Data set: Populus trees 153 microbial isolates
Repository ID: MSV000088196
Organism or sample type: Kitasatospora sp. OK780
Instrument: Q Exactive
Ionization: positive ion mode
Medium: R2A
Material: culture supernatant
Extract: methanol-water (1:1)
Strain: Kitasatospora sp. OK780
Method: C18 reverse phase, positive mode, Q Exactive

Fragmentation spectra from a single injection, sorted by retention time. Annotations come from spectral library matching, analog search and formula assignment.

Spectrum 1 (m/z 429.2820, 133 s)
112.0868 11 C5H10N3+
115.0865 10 C5H11N2O+
116.0705 15 C5H10NO2+
128.1068 7
142.0975 45 C6H12N3O+
156.1019 5
157.1085 6
158.0924 38 C6H12N3O2+
175.1189 223 C6H15N4O2+
176.1224 11
214.1548 8
239.1505 5
255.1703 34 C13H23N2O3+ loss of C6H14N4O2
257.1607 167 C11H21N4O3+ loss of C8H16N2O2
258.1647 12
274.1873 11 C11H24N5O3+ loss of C8H13NO2
384.2124 11
387.2592 7
411.2714 19 C19H35N6O4+ loss of H2O
429.2819 999 precursor
Call: Ion C19H37N6O5+, likely [M+H]+ of C19H36N6O5; structure open.

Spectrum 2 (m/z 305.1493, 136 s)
111.1170 6 C8H15+ loss of C8H6N2O4
112.0756 14 C6H10NO+ loss of C10H11NO3
128.1069 22 C7H14NO+ loss of C9H7NO3
140.0706 5 C7H10NO2+ loss of C9H11NO2
168.1019 31 C9H14NO2+ loss of C7H7NO2
186.1126 16 C9H16NO3+ loss of C7H5NO
189.0758 8
191.0815 106 C10H11N2O2+ loss of C6H10O2
192.0848 5
214.1073 11 C10H16NO4+ loss of C6H5N
259.1449 8 C15H19N2O2+ loss of CH2O2
265.1159 15
287.1389 10 C16H19N2O3+ loss of H2O
288.1444 26
305.1495 999 precursor
Call: Tentative composition C16H21N2O4+.

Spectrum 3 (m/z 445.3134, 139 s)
100.0756 20
100.0950 11
141.1134 52 C6H13N4+
142.0975 46 C6H12N3O+
181.1335 10
198.1600 69 C10H20N3O+
212.1756 14
223.1553 30
241.1659 13
255.1702 73 C13H23N2O3+ loss of C7H18N4O2
269.1858 12
285.1445 11
353.2546 350 C18H33N4O3+ loss of C2H8N2O2
354.2579 48
367.2702 69 C19H35N4O3+ loss of CH6N2O2
395.2765 999 C19H35N6O3+ loss of CH6O2
396.2795 147
409.2921 191 C20H37N6O3+ loss of 2 H2O
410.2950 28
413.2869 849 C19H37N6O4+ loss of CH4O
414.2899 146
427.3026 178 C20H39N6O4+ loss of H2O
428.3056 30
445.3131 99 precursor
Call: Composition C20H41N6O5+; not identified further. Another ion of the same compound would help confirm this.

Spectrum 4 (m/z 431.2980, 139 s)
100.0756 20
116.0707 21
128.1069 10
129.1020 15
132.1017 11
141.1134 41 C6H13N4+
142.0861 13
142.0974 40
175.1189 23
176.1221 12
181.1333 12
187.0712 12
198.1599 73 C10H20N3O+
223.1550 26
253.1181 19
254.1023 18
255.1702 69 C13H23N2O3+ loss of C6H16N4O2
256.1177 19
271.1288 27
284.1127 15
300.2029 12
302.1256 14
317.1348 10
339.1551 13
353.2548 330 C18H33N4O3+ loss of CH6N2O2
354.2587 41
367.1499 64
368.1541 13
384.2130 15
385.1601 18
395.2766 999 C19H35N6O3+ loss of 2 H2O
396.2798 152
413.2324 21
413.2871 856 C19H37N6O4+ loss of H2O
414.2904 138
431.2968 68 precursor
Call: Composition C19H39N6O5+; not identified further. Another ion of the same compound would help confirm this.

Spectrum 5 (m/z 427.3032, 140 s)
100.0758 29
110.0713 15
113.1073 99 C6H13N2+
116.0706 89 C5H10NO2+
128.1069 39
129.1021 14
138.0912 15
139.0977 90 C6H11N4+
141.1134 96 C6H13N4+
142.0977 61 C6H12N3O+
156.1020 199 C8H14NO2+
167.1544 23
173.1283 53 C8H17N2O2+
183.1497 21
185.0914 14
195.1492 25
197.0923 28
197.1285 18
203.1025 67 C8H15N2O4+
211.1446 22
212.1757 112 C11H22N3O+
217.1184 22
229.1550 22
237.1705 43 C12H21N4O+ loss of C8H18N2O3
255.1701 35
255.1817 15
269.1858 69 C14H25N2O3+ loss of C6H14N4O
272.1969 112 C13H26N3O3+ loss of C7H13N3O
353.2554 32
367.2704 527 C19H35N4O3+ loss of CH4N2O
368.2741 91
395.2764 77 C19H35N6O3+ loss of CH4O
409.2639 16
409.2922 999 C20H37N6O3+ loss of H2O
410.2955 155
427.3032 533 precursor
Call: Composition C20H39N6O4+; not identified further. Likely class: Carboxylic acids and derivatives.

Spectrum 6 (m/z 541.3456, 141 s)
124.0870 21
126.1026 12
141.1134 35
169.1447 34
195.1239 27
196.1079 21
197.0920 20
212.1507 15
212.1756 32
214.1186 115 C9H16N3O3+
239.1137 31
256.1404 79 C10H18N5O3+
269.1860 36
282.2288 31
367.2704 294 C19H35N4O3+ loss of C5H10N4O3
368.2737 46
409.2921 999 C20H37N6O3+ loss of C4H8N2O3
410.2953 145
426.3183 10
437.3233 124 C22H41N6O3+ loss of C2H4N2O3
438.3273 16
454.3499 113 C22H44N7O3+ loss of C2HNO3
455.3522 20
480.3296 53 C23H42N7O4+ loss of CH3NO2
497.3558 97 C23H45N8O4+ loss of CO2
498.3593 17
523.3351 64 C24H43N8O5+ loss of H2O
524.3164 41
541.3455 187 precursor
Call: Ion C24H45N8O6+; neutral C24H44N8O6, RDBE 7; structure open.

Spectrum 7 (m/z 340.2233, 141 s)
100.0756 17
116.0706 16
128.1070 13
130.0863 10
132.1019 174 C6H14NO2+
144.1019 13
153.1387 895 C9H17N2+ loss of C8H13NO4
154.1419 49
167.1543 28
181.0972 207 C9H13N2O2+ loss of C8H17NO2
181.1335 773 C10H17N2O+ loss of C7H13NO3
182.1004 14
182.1371 50
195.1492 27
197.1281 17
209.0921 188 C10H13N2O3+ loss of C7H17NO
209.1285 999 C11H17N2O2+ loss of C6H13NO2
210.0961 12
210.1321 78
223.1440 26
227.1388 14
229.1547 17
243.1703 191 C12H23N2O3+ loss of C5H7NO
244.1742 16
276.0868 14
277.0904 17
295.1653 107 C15H23N2O4+ loss of C2H7N
323.1602 98
340.2231 291 precursor
Call: Ion C17H30N3O4+, likely [M+H]+ of C17H29N3O4; structure open.

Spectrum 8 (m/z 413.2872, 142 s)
141.1134 33
142.0974 14 C6H12N3O+
198.1600 49 C10H20N3O+
223.1553 13 C11H19N4O+ loss of C8H18N2O3
255.1703 43 C13H23N2O3+ loss of C6H14N4O
353.2546 261 C18H33N4O3+ loss of CH4N2O
354.2581 38
395.2765 999 C19H35N6O3+ loss of H2O
396.2796 170
413.2870 246 precursor
Call: [M+H]+ of Leupeptin analogue LVR (or VLR) (C19H36N6O4); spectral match. C(CN=C(N)N)CC(C=O)NC(=O)C(NC(=O)C(CC(C)C)NC(C)=O)C(C)C Regioisomers cannot be ruled out by MS2. May be an in-source fragment of 3.

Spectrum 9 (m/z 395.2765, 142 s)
100.0950 10
110.0713 22 C5H8N3+
115.0865 14 C5H11N2O+
116.0707 21 C5H10NO2+
120.0808 38 C8H10N+
121.0839 13
128.1068 25 C7H14NO+
132.1017 10 C6H14NO2+
141.1135 90 C6H13N4+
144.0653 57 C6H10NO3+
153.1388 25 C9H17N2+
166.0865 21 C9H12NO2+
181.1335 28 C10H17N2O+
185.1647 26 C10H21N2O+
186.1677 15
198.1600 110 C10H20N3O+ loss of C9H15N3O2
201.1233 16 C9H17N2O3+ loss of C10H18N4
208.0337 10
214.0704 18
216.1025 15 C13H14NO2+ loss of C6H21N5O
222.1235 16 C11H16N3O2+ loss of C8H19N3O
223.1559 16 C11H19N4O+ loss of C8H16N2O2
229.1182 16
235.1073 12 C12H15N2O3+ loss of C7H20N4
240.1230 22
255.1705 53 C13H23N2O3+ loss of C6H12N4
262.1078 11
281.1133 80
282.1167 41
297.1450 21
313.1065 16
334.1432 11
353.2546 185 C18H33N4O3+ loss of CH2N2
354.2579 30
389.7807 10
395.2766 999 precursor
Call: Composition C19H35N6O3+; not identified further. Another ion of the same compound would help confirm this.

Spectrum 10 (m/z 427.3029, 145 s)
100.0758 24
100.0947 17
116.0706 29
124.0865 15
128.1065 16
141.1134 80 C6H13N4+
142.0975 49 C6H12N3O+
156.1019 28
167.1540 14
195.1490 25
212.1757 106 C11H22N3O+
229.1546 14
237.1709 41 C12H21N4O+ loss of C8H18N2O3
254.1971 12
255.1815 12
269.1860 82 C14H25N2O3+ loss of C6H14N4O
270.1885 12
367.2703 333 C19H35N4O3+ loss of CH4N2O
368.2738 51
409.2921 999 C20H37N6O3+ loss of H2O
410.2952 142
427.3027 494 precursor
Call: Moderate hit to leupeptin, CC(=O)NC(CC(C)C)C(=O)NC(CC(C)C)C(=O)NC(C=O)CCCN=C(N)N; C20H38N6O4 as [M+H]+. The formula is firmer than the structure. (Organic acids and derivatives / Carboxylic acids and derivatives)

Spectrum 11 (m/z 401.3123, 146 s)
115.1230 25 C6H15N2+
116.0705 8
116.1069 191 C6H14NO+
128.0818 24 C5H10N3O+
128.1068 14
129.0851 9
129.1022 11
133.1335 373 C6H17N2O+
134.1368 18
143.1180 7
156.1018 13
171.1126 6
226.1073 9
228.2071 57 C12H26N3O+ loss of C8H15NO3
229.1912 6
246.2176 331 C12H28N3O2+ loss of C8H13NO2
247.2209 22
251.1754 8
269.1859 19 C14H25N2O3+ loss of C6H16N2O
279.0651 11
286.1075 11
342.0967 5
383.3021 33 C20H39N4O3+ loss of H2O
384.2844 5
401.3123 999 precursor
Call: Ion C20H41N4O4+, likely [M+H]+ of C20H40N4O4; structure open.

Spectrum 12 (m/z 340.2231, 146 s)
100.0757 18
103.0391 39
116.0703 11
128.1068 26
132.1019 204 C6H14NO2+
133.0859 21
153.1386 927 C9H17N2+ loss of C8H13NO4
154.1418 42
181.0971 263 C9H13N2O2+ loss of C8H17NO2
181.1335 776 C10H17N2O+ loss of C7H13NO3
182.1004 16
182.1368 56
197.1285 10
209.0921 260 C10H13N2O3+ loss of C7H17NO
209.1284 999 C11H17N2O2+ loss of C6H13NO2
210.0954 18
210.1318 89
227.1389 15
229.1546 23
243.1704 230 C12H23N2O3+ loss of C5H7NO
244.1738 19
276.0862 11
295.1652 166 C15H23N2O4+ loss of C2H7N
317.1289 12
322.1761 16
323.1599 163
340.2230 276 precursor
Call: Ion C17H30N3O4+, likely [M+H]+ of C17H29N3O4; structure open.
